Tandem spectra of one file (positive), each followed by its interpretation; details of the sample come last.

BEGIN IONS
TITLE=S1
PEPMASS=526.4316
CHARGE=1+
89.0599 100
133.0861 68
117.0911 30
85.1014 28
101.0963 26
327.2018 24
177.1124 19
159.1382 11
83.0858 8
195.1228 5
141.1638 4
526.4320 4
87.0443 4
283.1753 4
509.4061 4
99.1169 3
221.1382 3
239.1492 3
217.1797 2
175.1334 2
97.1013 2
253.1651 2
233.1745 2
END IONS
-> Ion C27H60NO8+, likely [M+NH4]+ of C27H56O8; structure open. Class: Organooxygen compounds. Confidence 0.94. RT = 663 s.
Possible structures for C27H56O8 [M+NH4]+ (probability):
CCCCCCCCCCCCCOCCOCCOCCOCCOCCOCCOCCO, p=0.19
CCCCCCCCCCCC(C)OCCOCCOCCOCCOCCOCCOCCO (in silico), p=0.10
not listed, p=0.71
Peak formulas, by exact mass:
83.0858 C6H11+
85.1014 C6H13+
101.0963 C6H13O+
117.0911 C6H13O2+
141.1638 C10H21+
159.1382 C9H19O2+
195.1228 C8H19O5+
327.2018 C14H31O8+
526.4320 C27H60NO8+ precursor

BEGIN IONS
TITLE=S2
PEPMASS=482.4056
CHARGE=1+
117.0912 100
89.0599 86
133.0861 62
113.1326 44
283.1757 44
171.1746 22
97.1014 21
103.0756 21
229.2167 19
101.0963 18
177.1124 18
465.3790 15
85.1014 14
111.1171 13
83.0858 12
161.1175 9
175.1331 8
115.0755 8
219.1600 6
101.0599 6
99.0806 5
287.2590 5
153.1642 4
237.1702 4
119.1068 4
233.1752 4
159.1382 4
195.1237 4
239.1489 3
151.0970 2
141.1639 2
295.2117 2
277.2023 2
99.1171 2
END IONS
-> Ion C25H56NO7+, likely [M+NH4]+ of C25H52O7; structure open. Confidence 0.98. RT = 662 s.
Possible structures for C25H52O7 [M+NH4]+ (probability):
CCCCCCCCCCCCCOCCOCCOCCOCCOCCOCCO, p=0.09
CCCCCCCCCCOCC(C)OCC(C)OCC(C)OCCOCCOCCO (in silico), p=0.03
not listed, p=0.88
Peak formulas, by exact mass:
83.0858 C6H11+
85.1014 C6H13+
97.1014 C7H13+
99.0806 C6H11O+
101.0599 C5H9O2+
101.0963 C6H13O+
103.0756 C5H11O2+
111.1171 C8H15+
113.1326 C8H17+
115.0755 C6H11O2+
117.0912 C6H13O2+
119.1068 C6H15O2+
153.1642 C11H21+
161.1175 C8H17O3+
171.1746 C11H23O+
175.1331 C9H19O3+
219.1600 C11H23O4+
229.2167 C14H29O2+
233.1752 C12H25O4+
237.1702 C11H25O5+
283.1757 C12H27O7+
465.3790 C25H53O7+ (NH3 lost)

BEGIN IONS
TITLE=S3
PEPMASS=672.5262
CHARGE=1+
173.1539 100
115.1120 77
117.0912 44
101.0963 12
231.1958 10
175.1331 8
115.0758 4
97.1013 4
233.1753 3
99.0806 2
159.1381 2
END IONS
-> Ion C34H74NO11+, likely [M+NH4]+ of C34H70O11; structure open. Confidence 0.95. RT = 655 s.
Possible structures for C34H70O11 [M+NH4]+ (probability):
CCCCOC(C)COC(C)COC(C)COC(C)COC(C)COC(C)COC(C)COC(C)COC(C)COC(C)CO, p=0.15
CCCCOCC(C)OCC(C)OCC(C)OCC(C)OCC(C)OCC(C)OCC(C)OCC(C)OCC(C)OCC(C)O (in silico), p=0.12
not listed, p=0.73
Peak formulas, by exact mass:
101.0963 C6H13O+
115.0758 C6H11O2+
115.1120 C7H15O+
117.0912 C6H13O2+
173.1539 C10H21O2+
175.1331 C9H19O3+
231.1958 C13H27O3+

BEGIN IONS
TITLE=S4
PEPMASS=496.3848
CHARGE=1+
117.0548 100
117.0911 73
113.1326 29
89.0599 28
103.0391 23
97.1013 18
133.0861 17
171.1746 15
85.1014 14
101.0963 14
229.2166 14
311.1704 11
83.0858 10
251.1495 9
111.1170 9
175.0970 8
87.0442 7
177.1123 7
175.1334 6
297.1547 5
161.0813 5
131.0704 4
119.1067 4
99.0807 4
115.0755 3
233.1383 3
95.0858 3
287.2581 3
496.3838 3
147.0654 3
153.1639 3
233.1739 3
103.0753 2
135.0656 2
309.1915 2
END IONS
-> Ion C25H54NO8+, likely [M+NH4]+ of C25H50O8; structure open. Confidence 0.94. RT = 656 s.
Peak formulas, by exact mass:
83.0858 C6H11+
85.1014 C6H13+
87.0442 C4H7O2+
89.0599 C4H9O2+
97.1013 C7H13+
101.0963 C6H13O+
103.0391 C4H7O3+
111.1170 C8H15+
113.1326 C8H17+
117.0548 C5H9O3+
117.0911 C6H13O2+
119.1067 C6H15O2+
131.0704 C6H11O3+
161.0813 C7H13O4+
171.1746 C11H23O+
175.0970 C8H15O4+
175.1334 C9H19O3+
177.1123 C8H17O4+
229.2166 C14H29O2+
251.1495 C11H23O6+
297.1547 C12H25O8+
311.1704 C13H27O8+
496.3838 C25H54NO8+ precursor

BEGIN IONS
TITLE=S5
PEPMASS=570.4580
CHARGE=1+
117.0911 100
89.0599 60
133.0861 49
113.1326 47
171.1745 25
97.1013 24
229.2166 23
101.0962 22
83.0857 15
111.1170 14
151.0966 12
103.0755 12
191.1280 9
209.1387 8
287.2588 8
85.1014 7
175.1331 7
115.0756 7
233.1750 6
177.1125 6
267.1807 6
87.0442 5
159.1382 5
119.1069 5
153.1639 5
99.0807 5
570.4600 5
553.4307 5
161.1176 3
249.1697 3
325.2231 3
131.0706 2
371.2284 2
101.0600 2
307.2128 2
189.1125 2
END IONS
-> Ion C29H64NO9+, likely [M+NH4]+ of C29H60O9; structure open. Confidence 1.00. RT = 656 s.
Possible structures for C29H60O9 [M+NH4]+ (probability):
CCCCCCCCOCC(C)OCC(C)OCC(C)OCC(C)OCC(C)OCCOCCOCCO (in silico), p=0.12
CCCCCCCCCCCOCC(C)OCC(C)OCCOCCOCCOCCOCCOCCO, p=0.06
not listed, p=0.82
Peak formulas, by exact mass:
83.0857 C6H11+
85.1014 C6H13+
87.0442 C4H7O2+
89.0599 C4H9O2+
97.1013 C7H13+
99.0807 C6H11O+
101.0962 C6H13O+
103.0755 C5H11O2+
111.1170 C8H15+
113.1326 C8H17+
115.0756 C6H11O2+
117.0911 C6H13O2+
119.1069 C6H15O2+
151.0966 C6H15O4+
153.1639 C11H21+
159.1382 C9H19O2+
171.1745 C11H23O+
175.1331 C9H19O3+
177.1125 C8H17O4+
191.1280 C9H19O4+
209.1387 C9H21O5+
229.2166 C14H29O2+
233.1750 C12H25O4+
267.1807 C12H27O6+
287.2588 C17H35O3+
553.4307 C29H61O9+ (NH3 lost)
570.4600 C29H64NO9+ precursor

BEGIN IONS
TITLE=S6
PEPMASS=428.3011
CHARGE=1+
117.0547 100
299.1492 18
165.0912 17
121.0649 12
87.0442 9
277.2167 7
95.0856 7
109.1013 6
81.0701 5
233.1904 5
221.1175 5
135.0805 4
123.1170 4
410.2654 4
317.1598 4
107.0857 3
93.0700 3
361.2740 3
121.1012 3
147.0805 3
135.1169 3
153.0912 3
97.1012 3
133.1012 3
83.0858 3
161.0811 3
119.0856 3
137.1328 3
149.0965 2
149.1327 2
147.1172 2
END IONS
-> Ion C23H42NO6+, likely [M+NH4]+ of C23H38O6; structure open. Class: Benzene and substituted derivatives. Confidence 0.96. RT = 647 s.
Possible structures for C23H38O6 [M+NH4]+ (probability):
COC(=O)COCCOCCOCCOc1ccc(C(C)(C)CC(C)(C)C)cc1 (in silico), p=0.20
CCCCCCCCc1ccc(OCCOCCOCCOCC(=O)OC)cc1, p=0.04
not listed, p=0.76
Peak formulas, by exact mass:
81.0701 C6H9+
87.0442 C4H7O2+
95.0856 C7H11+
109.1013 C8H13+
117.0547 C5H9O3+
121.0649 C8H9O+
123.1170 C9H15+
135.0805 C9H11O+
165.0912 C10H13O2+
221.1175 C13H17O3+
233.1904 C16H25O+
277.2167 C18H29O2+
299.1492 C15H23O6+

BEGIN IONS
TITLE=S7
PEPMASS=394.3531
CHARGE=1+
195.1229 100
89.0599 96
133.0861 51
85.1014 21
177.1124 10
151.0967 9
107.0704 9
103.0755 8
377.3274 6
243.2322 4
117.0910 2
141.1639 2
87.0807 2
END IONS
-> Ion C21H48NO5+, likely [M+NH4]+ of C21H44O5; structure open. Confidence 0.97. RT = 663 s.
Possible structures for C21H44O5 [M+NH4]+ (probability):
2-[2-[2-(2-tridecoxyethoxy)ethoxy]ethoxy]ethanol, CCCCCCCCCCCCCOCCOCCOCCOCCO, p=0.13
2-[2-[2-(2-tridecan-7-yloxyethoxy)ethoxy]ethoxy]ethanol, CCCCCCC(CCCCCC)OCCOCCOCCOCCO, p=0.06
CCCCCCCCCCCC(C)OCCOCCOCCOCCO (in silico), p=0.04
not listed, p=0.77
Peak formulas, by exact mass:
85.1014 C6H13+
103.0755 C5H11O2+
107.0704 C4H11O3+
151.0967 C6H15O4+
195.1229 C8H19O5+
377.3274 C21H45O5+ (NH3 lost)

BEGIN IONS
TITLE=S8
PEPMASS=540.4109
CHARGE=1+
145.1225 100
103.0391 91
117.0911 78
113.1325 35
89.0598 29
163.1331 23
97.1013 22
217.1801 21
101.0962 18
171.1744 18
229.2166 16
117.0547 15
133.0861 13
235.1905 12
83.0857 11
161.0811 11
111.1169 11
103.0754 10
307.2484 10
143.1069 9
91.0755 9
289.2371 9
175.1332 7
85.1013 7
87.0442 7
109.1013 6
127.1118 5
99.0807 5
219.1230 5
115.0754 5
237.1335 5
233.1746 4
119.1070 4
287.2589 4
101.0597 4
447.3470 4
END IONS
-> Ion C27H58NO9+, likely [M+NH4]+ of C27H54O9; structure open. Confidence 0.94. RT = 652 s.
Possible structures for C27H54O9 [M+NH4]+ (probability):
CCCCCCCCCCCCCOCCOCCOCCOCCOCCOCCOCC(=O)O, p=0.26
not listed, p=0.74
Peak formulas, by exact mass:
83.0857 C6H11+
85.1013 C6H13+
87.0442 C4H7O2+
89.0598 C4H9O2+
91.0755 C4H11O2+
97.1013 C7H13+
99.0807 C6H11O+
101.0597 C5H9O2+
101.0962 C6H13O+
103.0391 C4H7O3+
103.0754 C5H11O2+
109.1013 C8H13+
111.1169 C8H15+
113.1325 C8H17+
115.0754 C6H11O2+
117.0547 C5H9O3+
117.0911 C6H13O2+
119.1070 C6H15O2+
127.1118 C8H15O+
143.1069 C8H15O2+
145.1225 C8H17O2+
161.0811 C7H13O4+
163.1331 C8H19O3+
171.1744 C11H23O+
175.1332 C9H19O3+
217.1801 C12H25O3+
219.1230 C10H19O5+
229.2166 C14H29O2+
233.1746 C12H25O4+
235.1905 C12H27O4+
237.1335 C10H21O6+
287.2589 C17H35O3+
289.2371 C16H33O4+
307.2484 C16H35O5+

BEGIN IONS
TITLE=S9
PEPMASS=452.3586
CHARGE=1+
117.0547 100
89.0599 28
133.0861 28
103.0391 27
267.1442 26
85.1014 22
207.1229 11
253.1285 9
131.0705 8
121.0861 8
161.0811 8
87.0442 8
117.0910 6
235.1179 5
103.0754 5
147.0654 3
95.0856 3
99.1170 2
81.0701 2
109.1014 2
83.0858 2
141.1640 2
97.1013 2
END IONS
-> Ion C23H50NO7+, likely [M+NH4]+ of C23H46O7; structure open. Confidence 0.91. RT = 657 s.
Peak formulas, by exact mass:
85.1014 C6H13+
87.0442 C4H7O2+
89.0599 C4H9O2+
103.0391 C4H7O3+
103.0754 C5H11O2+
117.0547 C5H9O3+
117.0910 C6H13O2+
121.0861 C5H13O3+
131.0705 C6H11O3+
161.0811 C7H13O4+
207.1229 C9H19O5+
235.1179 C10H19O6+
253.1285 C10H21O7+
267.1442 C11H23O7+

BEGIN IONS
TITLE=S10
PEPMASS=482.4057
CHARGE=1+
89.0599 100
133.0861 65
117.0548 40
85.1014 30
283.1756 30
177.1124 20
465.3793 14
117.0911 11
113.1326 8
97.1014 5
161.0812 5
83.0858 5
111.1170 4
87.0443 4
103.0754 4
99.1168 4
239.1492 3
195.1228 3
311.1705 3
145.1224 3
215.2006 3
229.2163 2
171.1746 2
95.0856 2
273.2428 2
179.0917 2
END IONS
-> Ion C25H56NO7+, likely [M+NH4]+ of C25H52O7; structure open. Confidence 0.96. RT = 655 s.
Possible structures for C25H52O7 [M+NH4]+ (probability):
CCCCCCCCCCCCCOCCOCCOCCOCCOCCOCCO, p=0.30
CC(C)CCCCCCCCCCOCCOCCOCCOCCOCCOCCO, p=0.09
not listed, p=0.61
Peak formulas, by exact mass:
83.0858 C6H11+
85.1014 C6H13+
87.0443 C4H7O2+
97.1014 C7H13+
111.1170 C8H15+
113.1326 C8H17+
117.0548 C5H9O3+
117.0911 C6H13O2+
161.0812 C7H13O4+
283.1756 C12H27O7+
465.3793 C25H53O7+ (NH3 lost)

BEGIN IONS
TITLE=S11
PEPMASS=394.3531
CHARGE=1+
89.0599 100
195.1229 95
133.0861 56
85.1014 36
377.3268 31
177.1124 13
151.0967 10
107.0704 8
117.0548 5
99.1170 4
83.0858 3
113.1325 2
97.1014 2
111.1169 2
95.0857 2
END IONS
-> Ion C21H48NO5+, likely [M+NH4]+ of C21H44O5; structure open. Confidence 0.95. RT = 657 s.
Possible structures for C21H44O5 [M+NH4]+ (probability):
2-[2-[2-(2-tridecoxyethoxy)ethoxy]ethoxy]ethanol, CCCCCCCCCCCCCOCCOCCOCCOCCO, p=0.13
2-[2-[2-(2-tridecan-7-yloxyethoxy)ethoxy]ethoxy]ethanol, CCCCCCC(CCCCCC)OCCOCCOCCOCCO, p=0.06
CCCCCCCCCCCC(C)OCCOCCOCCOCCO (in silico), p=0.04
not listed, p=0.77
Peak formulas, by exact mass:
85.1014 C6H13+
99.1170 C7H15+
107.0704 C4H11O3+
117.0548 C5H9O3+
151.0967 C6H15O4+
195.1229 C8H19O5+
377.3268 C21H45O5+ (NH3 lost)

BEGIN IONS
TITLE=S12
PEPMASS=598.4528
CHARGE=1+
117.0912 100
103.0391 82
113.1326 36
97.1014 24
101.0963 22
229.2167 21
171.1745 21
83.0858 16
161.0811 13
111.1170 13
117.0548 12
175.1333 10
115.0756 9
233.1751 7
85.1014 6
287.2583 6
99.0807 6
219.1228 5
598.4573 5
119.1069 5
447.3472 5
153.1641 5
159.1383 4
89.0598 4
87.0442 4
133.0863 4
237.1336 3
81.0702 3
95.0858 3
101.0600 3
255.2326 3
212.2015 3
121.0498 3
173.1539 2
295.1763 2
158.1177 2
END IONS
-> Ion C30H64NO10+, likely [M+NH4]+ of C30H60O10; structure open. Confidence 0.93. RT = 661 s.
Peak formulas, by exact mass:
83.0858 C6H11+
85.1014 C6H13+
87.0442 C4H7O2+
89.0598 C4H9O2+
97.1014 C7H13+
99.0807 C6H11O+
101.0963 C6H13O+
103.0391 C4H7O3+
111.1170 C8H15+
113.1326 C8H17+
115.0756 C6H11O2+
117.0548 C5H9O3+
117.0912 C6H13O2+
119.1069 C6H15O2+
153.1641 C11H21+
159.1383 C9H19O2+
161.0811 C7H13O4+
171.1745 C11H23O+
175.1333 C9H19O3+
219.1228 C10H19O5+
229.2167 C14H29O2+
233.1751 C12H25O4+
287.2583 C17H35O3+
598.4573 C30H64NO10+ precursor

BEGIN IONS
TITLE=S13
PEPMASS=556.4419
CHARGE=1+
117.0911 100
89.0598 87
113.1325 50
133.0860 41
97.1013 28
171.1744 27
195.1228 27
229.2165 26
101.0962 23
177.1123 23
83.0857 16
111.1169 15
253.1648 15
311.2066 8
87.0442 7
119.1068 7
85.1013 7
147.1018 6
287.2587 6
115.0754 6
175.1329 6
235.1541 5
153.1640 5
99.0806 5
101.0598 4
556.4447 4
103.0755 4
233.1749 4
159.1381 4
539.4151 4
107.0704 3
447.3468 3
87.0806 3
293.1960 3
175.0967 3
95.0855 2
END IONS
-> Ion C28H62NO9+, likely [M+NH4]+ of C28H58O9; structure open. Class: Organooxygen compounds. Confidence 1.00. RT = 644 s.
Possible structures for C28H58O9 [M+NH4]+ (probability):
CCCCCCCCOCC(C)OCC(C)OCC(C)OCC(C)OCCOCCOCCOCCO (in silico), p=0.21
not listed, p=0.79
Peak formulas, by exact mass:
83.0857 C6H11+
85.1013 C6H13+
87.0442 C4H7O2+
89.0598 C4H9O2+
97.1013 C7H13+
99.0806 C6H11O+
101.0598 C5H9O2+
101.0962 C6H13O+
103.0755 C5H11O2+
111.1169 C8H15+
113.1325 C8H17+
115.0754 C6H11O2+
117.0911 C6H13O2+
119.1068 C6H15O2+
147.1018 C7H15O3+
153.1640 C11H21+
171.1744 C11H23O+
175.1329 C9H19O3+
177.1123 C8H17O4+
195.1228 C8H19O5+
229.2165 C14H29O2+
235.1541 C11H23O5+
253.1648 C11H25O6+
287.2587 C17H35O3+
311.2066 C14H31O7+
556.4447 C28H62NO9+ precursor

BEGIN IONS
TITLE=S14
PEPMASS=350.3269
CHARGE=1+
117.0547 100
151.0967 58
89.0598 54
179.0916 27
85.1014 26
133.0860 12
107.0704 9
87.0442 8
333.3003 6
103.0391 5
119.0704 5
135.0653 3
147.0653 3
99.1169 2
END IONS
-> Ion C19H44NO4+, likely [M+NH4]+ of C19H40O4; structure open. Confidence 0.99. RT = 660 s.
Possible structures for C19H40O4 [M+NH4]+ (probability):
2-[2-(2-tridecoxyethoxy)ethoxy]ethanol, CCCCCCCCCCCCCOCCOCCOCCO, p=0.48
not listed, p=0.52
Peak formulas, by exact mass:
85.1014 C6H13+
87.0442 C4H7O2+
103.0391 C4H7O3+
107.0704 C4H11O3+
117.0547 C5H9O3+
119.0704 C5H11O3+
151.0967 C6H15O4+
333.3003 C19H41O4+ (NH3 lost)

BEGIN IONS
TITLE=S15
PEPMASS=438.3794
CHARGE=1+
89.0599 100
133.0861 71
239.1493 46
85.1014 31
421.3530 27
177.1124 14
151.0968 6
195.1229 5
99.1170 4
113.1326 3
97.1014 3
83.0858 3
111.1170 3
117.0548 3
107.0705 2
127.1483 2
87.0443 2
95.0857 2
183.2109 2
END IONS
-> Ion C23H52NO6+, likely [M+NH4]+ of C23H48O6; structure open. Confidence 0.99. RT = 655 s.
Possible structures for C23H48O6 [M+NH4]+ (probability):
2-[2-[2-[2-(2-tridecoxyethoxy)ethoxy]ethoxy]ethoxy]ethanol, CCCCCCCCCCCCCOCCOCCOCCOCCOCCO, p=0.30
not listed, p=0.70
Peak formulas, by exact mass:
85.1014 C6H13+
99.1170 C7H15+
151.0968 C6H15O4+
195.1229 C8H19O5+
239.1493 C10H23O6+
421.3530 C23H49O6+ (NH3 lost)

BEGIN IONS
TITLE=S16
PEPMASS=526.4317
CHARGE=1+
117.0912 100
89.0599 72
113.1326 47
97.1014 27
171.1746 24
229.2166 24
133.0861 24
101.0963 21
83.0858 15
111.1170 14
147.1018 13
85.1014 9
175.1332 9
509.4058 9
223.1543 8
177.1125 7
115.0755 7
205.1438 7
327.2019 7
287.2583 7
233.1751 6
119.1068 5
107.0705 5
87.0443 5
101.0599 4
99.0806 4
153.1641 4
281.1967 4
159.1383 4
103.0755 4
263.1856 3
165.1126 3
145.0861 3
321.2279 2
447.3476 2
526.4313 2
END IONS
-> Ion C27H60NO8+, likely [M+NH4]+ of C27H56O8; structure open. Confidence 0.99. RT = 657 s.
Possible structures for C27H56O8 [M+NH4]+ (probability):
CCCCCCCCOCC(C)OCC(C)OCC(C)OCC(C)OCC(C)OCCOCCO (in silico), p=0.12
not listed, p=0.88
Peak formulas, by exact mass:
83.0858 C6H11+
85.1014 C6H13+
87.0443 C4H7O2+
97.1014 C7H13+
99.0806 C6H11O+
101.0599 C5H9O2+
101.0963 C6H13O+
107.0705 C4H11O3+
111.1170 C8H15+
113.1326 C8H17+
115.0755 C6H11O2+
117.0912 C6H13O2+
119.1068 C6H15O2+
147.1018 C7H15O3+
153.1641 C11H21+
171.1746 C11H23O+
175.1332 C9H19O3+
205.1438 C10H21O4+
223.1543 C10H23O5+
229.2166 C14H29O2+
233.1751 C12H25O4+
281.1967 C13H29O6+
287.2583 C17H35O3+
327.2019 C14H31O8+
509.4058 C27H57O8+ (NH3 lost)
526.4313 C27H60NO8+ precursor

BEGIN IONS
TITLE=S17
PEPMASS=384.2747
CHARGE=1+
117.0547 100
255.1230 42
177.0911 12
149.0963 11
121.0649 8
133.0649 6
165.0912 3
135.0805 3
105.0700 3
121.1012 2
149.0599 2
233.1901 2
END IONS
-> Ion C21H38NO5+, likely [M+NH4]+ of C21H34O5; structure open. Class: Benzene and substituted derivatives. Confidence 0.99. RT = 648 s.
Possible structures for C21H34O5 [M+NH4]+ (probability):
COC(=O)COCCOCCOc1ccc(C(C)(C)CC(C)(C)C)cc1 (in silico), p=0.17
not listed, p=0.83
Peak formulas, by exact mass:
117.0547 C5H9O3+
121.0649 C8H9O+
133.0649 C9H9O+
149.0963 C10H13O+
177.0911 C11H13O2+
255.1230 C13H19O5+

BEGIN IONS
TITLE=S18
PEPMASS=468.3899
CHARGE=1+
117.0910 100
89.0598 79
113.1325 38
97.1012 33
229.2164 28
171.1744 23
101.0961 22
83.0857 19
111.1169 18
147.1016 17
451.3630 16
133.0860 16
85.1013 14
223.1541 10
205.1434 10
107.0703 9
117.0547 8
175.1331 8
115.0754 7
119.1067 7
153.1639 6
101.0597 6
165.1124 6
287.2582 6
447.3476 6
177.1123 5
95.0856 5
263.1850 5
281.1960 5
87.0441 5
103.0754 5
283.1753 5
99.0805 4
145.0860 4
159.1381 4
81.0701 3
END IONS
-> Ion C24H54NO7+, likely [M+NH4]+ of C24H50O7; structure open. Confidence 0.96. RT = 646 s.
Possible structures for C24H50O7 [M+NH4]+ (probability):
CCCCCCCCOCC(C)OCC(C)OCC(C)OCC(C)OCCOCCO (in silico), p=0.12
Hexaethylene glycol monododecyl ether, CCCCCCCCCCCCOCCOCCOCCOCCOCCOCCO, p=0.04
not listed, p=0.84
Peak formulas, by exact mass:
83.0857 C6H11+
85.1013 C6H13+
87.0441 C4H7O2+
95.0856 C7H11+
97.1012 C7H13+
99.0805 C6H11O+
101.0597 C5H9O2+
101.0961 C6H13O+
103.0754 C5H11O2+
107.0703 C4H11O3+
111.1169 C8H15+
113.1325 C8H17+
115.0754 C6H11O2+
117.0547 C5H9O3+
117.0910 C6H13O2+
119.1067 C6H15O2+
145.0860 C7H13O3+
147.1016 C7H15O3+
153.1639 C11H21+
165.1124 C7H17O4+
171.1744 C11H23O+
175.1331 C9H19O3+
205.1434 C10H21O4+
223.1541 C10H23O5+
229.2164 C14H29O2+
281.1960 C13H29O6+
283.1753 C12H27O7+
451.3630 C24H51O7+ (NH3 lost)

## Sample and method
Source given for the study: environmental samples
Mass spectrometer: Q Exactive
Run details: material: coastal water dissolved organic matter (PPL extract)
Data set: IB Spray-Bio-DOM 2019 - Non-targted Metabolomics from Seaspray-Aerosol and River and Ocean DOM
